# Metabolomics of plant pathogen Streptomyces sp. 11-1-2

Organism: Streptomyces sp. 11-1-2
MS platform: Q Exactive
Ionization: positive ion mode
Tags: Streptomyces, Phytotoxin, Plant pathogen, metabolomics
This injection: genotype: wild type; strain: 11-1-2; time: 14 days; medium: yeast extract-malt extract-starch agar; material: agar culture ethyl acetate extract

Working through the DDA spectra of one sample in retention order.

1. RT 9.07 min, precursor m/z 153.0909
MAJOR (above 15% of base peak): 71.0498 [C4H7O+], 79.0548 [C6H7+], 81.0704 [C6H9+], 93.0704 [C7H9+], 95.0496 [C6H7O+], 95.0860 [C7H11+], 97.0652 [C6H9O+], 99.0808 [C6H11O+], 109.0651 [C7H9O+], 109.1015 [C8H13+], 137.0597 [C8H9O2+], 137.0960
MINOR (below 15%): 71.0862 [C5H11+], 72.9378, 81.0341 [C5H5O+], 85.0289 [C4H5O2+], 85.0653 [C5H9O+], 91.0547 [C7H7+], 99.0444 [C5H7O2+], 111.0444 [C6H7O2+], 111.0807 [C7H11O+], 113.9640, 119.0857, 125.0057, 127.0755 [C7H11O2+], 127.1118, 131.9743, 137.0434
-> Composition C9H13O2+; not identified further. Confidence 1.00.

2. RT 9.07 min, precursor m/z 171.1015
MAJOR (above 15% of base peak): 83.0133 [C4H3O2+], 101.0236 [C4H5O3+], 107.0858 [C8H11+], 125.0961 [C8H13O+], 153.0909 [C9H13O2+], 171.1016 [precursor]
MINOR (below 15%): 79.0548 [C6H7+], 81.0704, 83.0497 [C5H7O+], 91.0546 [C7H7+], 97.0651 [C6H9O+], 97.1015 [C7H13+], 101.0600 [C5H9O2+], 105.0701 [C8H9+], 109.1014 [C8H13+], 111.0443 [C6H7O2+], 111.0806, 115.0755 [C6H11O2+], 143.0854, 156.0932
-> Composition C9H15O3+; not identified further. Confidence 1.00.

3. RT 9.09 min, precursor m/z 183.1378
MAJOR (above 15% of base peak): 79.0548 [C6H7+], 81.0705 [C6H9+], 83.0133 [C4H3O2+], 83.0497 [C5H7O+], 85.0653 [C5H9O+], 93.0704 [C7H9+], 95.0496 [C6H7O+], 95.0860 [C7H11+], 99.0809 [C6H11O+], 105.0702 [C8H9+], 107.0859 [C8H11+], 109.0651 [C7H9O+], 109.1015 [C8H13+], 111.0807 [C7H11O+], 112.0396, 113.0430, 119.0857 [C9H11+], 121.1014 [C9H13+], 123.0806 [C8H11O+], 123.1169 [C9H15+], 137.0961 [C9H13O+], 139.0865, 155.0854, 165.0908, 165.1273 [C11H17O+]
MINOR (below 15%): 91.0547 [C7H7+], 147.1168 [C11H15+], 183.1377 [precursor]
-> Composition C11H19O2+; not identified further. Confidence 0.99.

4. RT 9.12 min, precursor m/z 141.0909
MAJOR (above 15% of base peak): 71.0498 [C4H7O+], 71.0862 [C5H11+], 81.0705 [C6H9+], 95.0496 [C6H7O+], 95.0860 [C7H11+], 99.0808 [C6H11O+], 123.0806 [C8H11O+], 141.0910 [precursor]
MINOR (below 15%): 79.0548 [C6H7+], 81.0341 [C5H5O+], 83.0497 [C5H7O+], 83.0861, 85.0290 [C4H5O2+], 85.0653 [C5H9O+], 93.0704 [C7H9+], 97.0652 [C6H9O+], 99.0444 [C5H7O2+], 111.0808, 113.0600 [C6H9O2+], 113.0964 [C7H13O+], 115.0545, 123.0444, 123.1169
-> Composition C8H13O2+; not identified further. Confidence 1.00.
Candidates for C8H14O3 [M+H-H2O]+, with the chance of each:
10% 4-keto-n-caprylic acid, CCCCC(=O)CCC(=O)O
90% not listed

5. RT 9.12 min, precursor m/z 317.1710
MAJOR (above 15% of base peak): 86.0970 [C5H12N+], 102.0553 [C4H8NO2+], 158.0812 [C7H12NO3+], 186.0761 [C8H12NO4+]
MINOR (below 15%): 70.0294 [C3H4NO+], 88.0398, 105.0702, 119.0857, 132.1019 [C6H14NO2+], 155.1179 [C8H15N2O+], 183.1134, 201.1236, 215.1391 [C10H19N2O3+], 239.1390 [C12H19N2O3+], 261.1444 [C11H21N2O5+]
-> Best formula C14H24N2O6 as [M+H]+; not identified further.

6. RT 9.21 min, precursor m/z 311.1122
MAJOR (above 15% of base peak): 83.0497 [C5H7O+], 91.0547 [C7H7+], 105.0702 [C8H9+], 110.0603, 111.0443 [C6H7O2+], 117.0701 [C9H9+], 119.0857 [C9H11+], 129.0699 [C10H9+], 135.0804 [C9H11O+], 143.0855 [C11H11+], 145.0647 [C10H9O+], 147.0804 [C10H11O+], 161.0960 [C11H13O+], 163.0752 [C10H11O2+], 165.0909 [C10H13O2+], 189.0909 [C12H13O2+], 207.1014 [C12H15O3+], 311.1120 [precursor]
MINOR (below 15%): 79.0548 [C6H7+], 81.0340 [C5H5O+], 81.0704 [C6H9+], 85.0289 [C4H5O2+], 93.0703 [C7H9+], 95.0496 [C6H7O+], 109.0650 [C7H9O+], 111.0636, 121.0649 [C8H9O+], 128.0622 [C10H8+•]
-> Ion C15H19O7+, likely [M+H]+ of C15H18O7; structure open. Confidence 0.84.

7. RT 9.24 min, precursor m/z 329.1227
MAJOR (above 15% of base peak): 71.0498 [C4H7O+], 79.0548 [C6H7+], 81.0340 [C5H5O+], 81.0704 [C6H9+], 83.0497 [C5H7O+], 91.0547 [C7H7+], 93.0703 [C7H9+], 95.0496 [C6H7O+], 97.0288 [C5H5O2+], 99.0444 [C5H7O2+], 105.0702 [C8H9+], 109.0651 [C7H9O+], 111.0443 [C6H7O2+], 113.0600 [C6H9O2+], 117.0701 [C9H9+], 119.0857 [C9H11+], 121.0650 [C8H9O+], 125.0598 [C7H9O2+], 129.0699 [C10H9+], 135.0804 [C9H11O+], 143.0855 [C11H11+], 145.0648 [C10H9O+], 147.0804 [C10H11O+], 161.0960 [C11H13O+], 163.0752 [C10H11O2+], 165.0910 [C10H13O2+], 189.0909 [C12H13O2+], 207.1015 [C12H15O3+]
-> Ion C15H21O8+, likely [M+H]+ of C15H20O8; structure open. Confidence 0.91.

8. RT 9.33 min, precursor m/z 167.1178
MAJOR (above 15% of base peak): 83.0609 [C4H7N2+], 97.0400 [C4H5N2O+], 107.0858 [C8H11+], 109.1014 [C8H13+], 121.1013, 138.0787 [C7H10N2O+•], 167.1179 [precursor]
MINOR (below 15%): 71.0862 [C5H11+], 79.0548 [C6H7+], 81.0704 [C6H9+], 91.0546, 93.0703 [C7H9+], 95.0859 [C7H11+], 105.0702 [C8H9+], 109.0651 [C7H9O+], 109.0764, 111.0555 [C5H7N2O+], 111.0806 [C7H11O+], 121.0842, 122.0965 [C8H12N+], 123.1169, 125.0710 [C6H9N2O+], 125.0961, 137.0708 [C7H9N2O+], 139.0863 [C7H11N2O+], 149.0960, 149.1074 [C9H13N2+], 149.1323
-> Ion C9H15N2O+, likely [M+H]+ of C9H14N2O; structure open. Confidence 0.92.
Candidates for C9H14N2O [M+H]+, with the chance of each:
30% CCC(C)c1nccnc1OC
70% not listed

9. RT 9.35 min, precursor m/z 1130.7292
MAJOR (above 15% of base peak): 79.0549 [C6H7+], 81.0341 [C5H5O+], 81.0705 [C6H9+], 87.0796, 91.0547 [C7H7+], 93.0703 [C7H9+], 95.0496 [C6H7O+], 95.0860 [C7H11+], 100.0873 [C4H10N3+], 105.0703 [C8H9+], 107.0859 [C8H11+], 109.1015 [C8H13+], 119.0857 [C9H11+], 121.1013 [C9H13+], 123.1169 [C9H15+], 133.1012 [C10H13+], 135.1169 [C10H15+], 196.1807 [C11H22N3+], 374.3528 [C24H44N3+], 1130.7300 [precursor]
MINOR (below 15%): 83.0498 [C5H7O+], 109.0651 [C7H9O+], 128.1184 [C6H14N3+], 145.1011 [C11H13+], 147.1168 [C11H15+], 159.1168 [C12H15+], 224.2123 [C13H26N3+], 362.3163 [C22H40N3O+]
-> Composition C58H104N3O18+; not identified further. Confidence 0.98.

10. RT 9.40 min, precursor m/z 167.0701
MAJOR (above 15% of base peak): 107.0859, 121.0650 [C8H9O+], 149.0597 [C9H9O2+], 167.0702 [precursor]
MINOR (below 15%): 79.0548 [C6H7+], 81.0704 [C6H9+], 91.0547, 93.0703 [C7H9+], 109.0651 [C7H9O+], 121.1013, 125.0598 [C7H9O2+], 149.0958
-> Level 3: related to the [M+H-H2O]+ ion of 3,4-dihydroxyphenylglycol, OCC(O)c1ccc(O)c(O)c1, with +CH2 (+14.0157 Da). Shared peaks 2, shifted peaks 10. Ion formula C9H11O3+. Suggests one more CH2 (methylated form or homolog). The scaffold is a hypothesis.

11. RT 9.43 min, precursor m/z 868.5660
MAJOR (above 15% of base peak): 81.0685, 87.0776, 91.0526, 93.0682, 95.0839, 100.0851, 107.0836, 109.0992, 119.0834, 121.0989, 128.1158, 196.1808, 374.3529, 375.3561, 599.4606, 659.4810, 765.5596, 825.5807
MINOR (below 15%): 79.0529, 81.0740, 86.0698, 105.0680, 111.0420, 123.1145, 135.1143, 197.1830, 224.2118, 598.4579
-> No confident match or formula.

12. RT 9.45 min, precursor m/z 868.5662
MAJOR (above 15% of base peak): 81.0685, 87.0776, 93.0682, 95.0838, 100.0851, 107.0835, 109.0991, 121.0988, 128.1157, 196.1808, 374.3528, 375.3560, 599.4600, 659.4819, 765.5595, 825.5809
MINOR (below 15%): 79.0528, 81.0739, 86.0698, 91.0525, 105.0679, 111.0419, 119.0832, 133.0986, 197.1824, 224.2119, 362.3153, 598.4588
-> No annotation.

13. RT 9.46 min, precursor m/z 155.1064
MAJOR (above 15% of base peak): 81.0704 [C6H9+], 95.0496 [C6H7O+], 97.0652 [C6H9O+], 99.0808 [C6H11O+], 109.1015 [C8H13+]
MINOR (below 15%): 71.0498 [C4H7O+], 79.0548 [C6H7+], 83.0861, 85.0653 [C5H9O+], 91.0547, 93.0703 [C7H9+], 95.0860 [C7H11+], 99.0444 [C5H7O2+], 107.0858 [C8H11+], 109.0651 [C7H9O+], 111.0807 [C7H11O+], 119.0857, 137.0961 [C9H13O+]
-> Ion C9H15O2+, likely [M+H]+ of C9H14O2; structure open. Confidence 0.77.
Candidates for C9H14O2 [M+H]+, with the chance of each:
20% 5-pent-1-enyloxolan-2-one, CCCC=CC1CCC(=O)O1
80% not listed

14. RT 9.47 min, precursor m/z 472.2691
MAJOR (above 15% of base peak): 79.0547 [C6H7+], 91.0546 [C7H7+], 96.0447 [C5H6NO+], 105.0701 [C8H9+], 107.0857 [C8H11+], 110.0602 [C6H8NO+], 119.0856 [C9H11+], 129.0698 [C10H9+], 131.0854 [C10H11+], 144.0930 [C11H12+•], 159.1166 [C12H15+], 169.1009 [C13H13+], 172.0880 [C12H12O+•], 173.0960 [C12H13O+], 187.1116 [C13H15O+], 201.0910 [C13H13O2+], 230.0809 [C13H12NO3+], 286.1431, 404.2213, 422.2318
MINOR (below 15%): 93.0702 [C7H9+], 117.0699 [C9H9+], 159.0804 [C11H11O+], 176.0703 [C10H10NO2+], 202.1223 [C13H16NO+], 204.1380 [C13H18NO+], 232.0964 [C13H14NO3+], 298.1432
-> Composition C27H38NO6+; not identified further. Confidence 0.97.

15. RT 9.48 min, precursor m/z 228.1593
MAJOR (above 15% of base peak): 81.0705 [C6H9+], 83.0134 [C4H3O2+], 95.0860 [C7H11+], 99.0444 [C5H7O2+], 100.0397 [C4H6NO2+], 105.0702 [C8H9+], 107.0859 [C8H11+], 109.1015 [C8H13+], 114.0916 [C6H12NO+], 121.1013 [C9H13+], 123.1170 [C9H15+], 137.1325 [C10H17+], 147.1168 [C11H15+], 164.1434 [C11H18N+], 165.1274 [C11H17O+], 182.1540 [C11H20NO+], 183.1379 [C11H19O2+], 193.1224 [C12H17O2+]
MINOR (below 15%): 93.0704 [C7H9+], 97.0653 [C6H9O+], 98.0605 [C5H8NO+], 100.0760 [C5H10NO+], 119.0857 [C9H11+], 123.0807 [C8H11O+], 126.0915 [C7H12NO+], 175.1120 [C12H15O+], 210.1488 [C12H20NO2+], 211.1326 [C12H19O3+]
-> Composition C12H22NO3+; not identified further. Confidence 1.00.

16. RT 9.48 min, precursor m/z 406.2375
MAJOR (above 15% of base peak): 91.0547 [C7H7+], 105.0702 [C8H9+], 107.0858 [C8H11+], 119.0857 [C9H11+], 131.0856 [C10H11+], 133.1012 [C10H13+], 145.1012 [C11H13+], 173.1325 [C13H17+], 206.1174 [C12H16NO2+], 230.1174 [C14H16NO2+], 406.2373 [precursor]
MINOR (below 15%): 79.0548 [C6H7+], 81.0704 [C6H9+], 93.0704 [C7H9+], 95.0859 [C7H11+], 117.0700 [C9H9+], 147.1167 [C11H15+], 159.1168 [C12H15+], 187.1118 [C13H15O+], 200.0704 [C12H10NO2+], 218.1176 [C13H16NO2+], 232.1330 [C14H18NO2+], 234.1122 [C13H16NO3+], 258.1125 [C15H16NO3+], 260.1281 [C15H18NO3+], 272.1280 [C16H18NO3+], 378.2433 [C25H32NO2+], 388.2255
-> Best ion formula, uncertain: C26H32NO3+. Confidence 0.79.

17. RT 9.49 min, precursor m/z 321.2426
MAJOR (above 15% of base peak): 79.0548 [C6H7+], 81.0704 [C6H9+], 91.0546 [C7H7+], 93.0703 [C7H9+], 95.0496 [C6H7O+], 95.0859 [C7H11+], 99.0808 [C6H11O+], 105.0702 [C8H9+], 107.0858 [C8H11+], 109.1014 [C8H13+], 111.0807 [C7H11O+], 119.0857 [C9H11+], 121.0649 [C8H9O+], 121.1013 [C9H13+], 131.0855 [C10H11+], 133.0648 [C9H9O+], 133.1012 [C10H13+], 143.0855 [C11H11+], 145.1011 [C11H13+], 147.0804 [C10H11O+], 147.1167 [C11H15+], 157.1010 [C12H13+], 159.0804 [C11H11O+], 159.1166 [C12H15+], 161.0959 [C11H13O+], 285.2206, 303.2308, 321.2414 [precursor]
-> Composition C20H33O3+; not identified further. Confidence 1.00.

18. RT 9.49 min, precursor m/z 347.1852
MAJOR (above 15% of base peak): 83.0133 [C4H3O2+], 93.0703 [C7H9+], 95.0859 [C7H11+], 105.0702 [C8H9+], 107.0858 [C8H11+], 119.0857 [C9H11+], 121.1013 [C9H13+], 133.1012 [C10H13+], 137.0597 [C8H9O2+], 145.1012 [C11H13+], 147.1167 [C11H15+], 157.1013 [C12H13+], 163.0753 [C10H11O2+], 165.0910 [C10H13O2+], 185.1324 [C14H17+], 189.1272 [C13H17O+], 191.0702 [C11H11O3+], 203.1430 [C14H19O+], 209.0805 [C11H13O4+], 217.1222 [C14H17O2+], 255.1382 [C17H19O2+], 261.1119 [C15H17O4+], 273.1492 [C17H21O3+], 311.1643 [C20H23O3+], 329.1749 [C20H25O4+], 347.1850 [precursor]
MINOR (below 15%): 81.0704 [C6H9+], 143.0855 [C11H11+]
-> Composition C20H27O5+; not identified further. Confidence 1.00.

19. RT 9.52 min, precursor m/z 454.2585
MAJOR (above 15% of base peak): 91.0546 [C7H7+], 96.0448 [C5H6NO+], 105.0702 [C8H9+], 107.0858 [C8H11+], 131.0855 [C10H11+], 159.0804 [C11H11O+], 159.1166 [C12H15+], 172.0881 [C12H12O+•], 173.0960 [C12H13O+], 187.1119 [C13H15O+], 201.0911 [C13H13O2+], 202.1224 [C13H16NO+], 230.0810 [C13H12NO3+], 298.1433 [C18H20NO3+], 338.1747 [C21H24NO3+], 404.2216 [C26H30NO3+], 422.2320 [C26H32NO4+]
MINOR (below 15%): 79.0547 [C6H7+], 93.0703 [C7H9+], 110.0603 [C6H8NO+], 119.0856 [C9H11+], 144.0930, 176.0704 [C10H10NO2+], 204.1015 [C12H14NO2+], 232.0966 [C13H14NO3+], 286.1432, 296.1280 [C18H18NO3+], 314.1380
-> Composition C27H36NO5+; not identified further. Another ion of the same compound would help confirm this. Confidence 0.93.

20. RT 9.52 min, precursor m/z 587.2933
MAJOR (above 15% of base peak): 494.2509 [C27H37NNaO6+], 496.2670 [C27H39NNaO6+], 526.2773 [C28H41NNaO7+], 587.2935 [precursor]
MINOR (below 15%): 107.0859 [C8H11+], 131.0855 [C10H11+], 159.1167 [C12H15+], 172.0880, 187.1118 [C13H15O+], 446.2147 [C22H33NNaO7+], 512.2616 [C27H39NNaO7+], 543.3036 [C28H44N2NaO7+]
-> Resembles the [M+Na]+ spectrum of Geldanamycin (COc1c(O)cc2c(O)c1C=C(C)CC(OC)C(O)C(C)C=C(C)C(OC(N)=O)C(OC)C=CC=C(C)C(=O)N2, m/z 583.2626); the precursor differs by +H4. 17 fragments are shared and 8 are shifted. So [M+Na]+ of C29H44N2O9. Suggests four more hydrogens. Treat the relationship as a lead only.

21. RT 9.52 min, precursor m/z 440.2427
MAJOR (above 15% of base peak): 79.0548 [C6H7+], 91.0547 [C7H7+], 93.0703 [C7H9+], 95.0495 [C6H7O+], 105.0702 [C8H9+], 107.0494 [C7H7O+], 107.0858 [C8H11+], 110.0603 [C6H8NO+], 117.0700 [C9H9+], 119.0857 [C9H11+], 121.1013 [C9H13+], 123.0805 [C8H11O+], 129.0699 [C10H9+], 131.0855 [C10H11+], 145.1010 [C11H13+], 147.0803 [C10H11O+], 152.0705 [C8H10NO2+], 159.0803 [C11H11O+], 159.1167 [C12H15+], 164.1069 [C10H14NO+], 172.0882 [C12H12O+•], 187.1116 [C13H15O+], 199.1119 [C14H15O+], 204.1382 [C13H18NO+], 326.1747 [C20H24NO3+], 404.2214, 422.2321 [C26H32NO4+], 440.2423 [precursor]
-> Best ion formula, uncertain: C26H34NO5+. Confidence 0.85.

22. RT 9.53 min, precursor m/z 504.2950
MAJOR (above 15% of base peak): 91.0546 [C7H7+], 93.0703 [C7H9+], 105.0702 [C8H9+], 107.0494 [C7H7O+], 107.0858 [C8H11+], 109.0650 [C7H9O+], 110.0603 [C6H8NO+], 119.0857 [C9H11+], 131.0855 [C10H11+], 133.1012 [C10H13+], 147.0802 [C10H11O+], 152.0705 [C8H10NO2+], 157.1010 [C12H13+], 159.0805 [C11H11O+], 159.1167 [C12H15+], 161.0959 [C11H13O+], 161.1323 [C12H17+], 172.0881 [C12H12O+•], 173.0960 [C12H13O+], 187.1117 [C13H15O+], 191.1429 [C13H19O+], 230.0812 [C13H12NO3+], 404.2219 [C26H30NO3+], 422.2319
MINOR (below 15%): 129.0700 [C10H9+], 144.0931 [C11H12+•], 149.0959 [C10H13O+], 244.0966 [C14H14NO3+]
-> Composition C28H42NO7+; not identified further. Confidence 0.99.
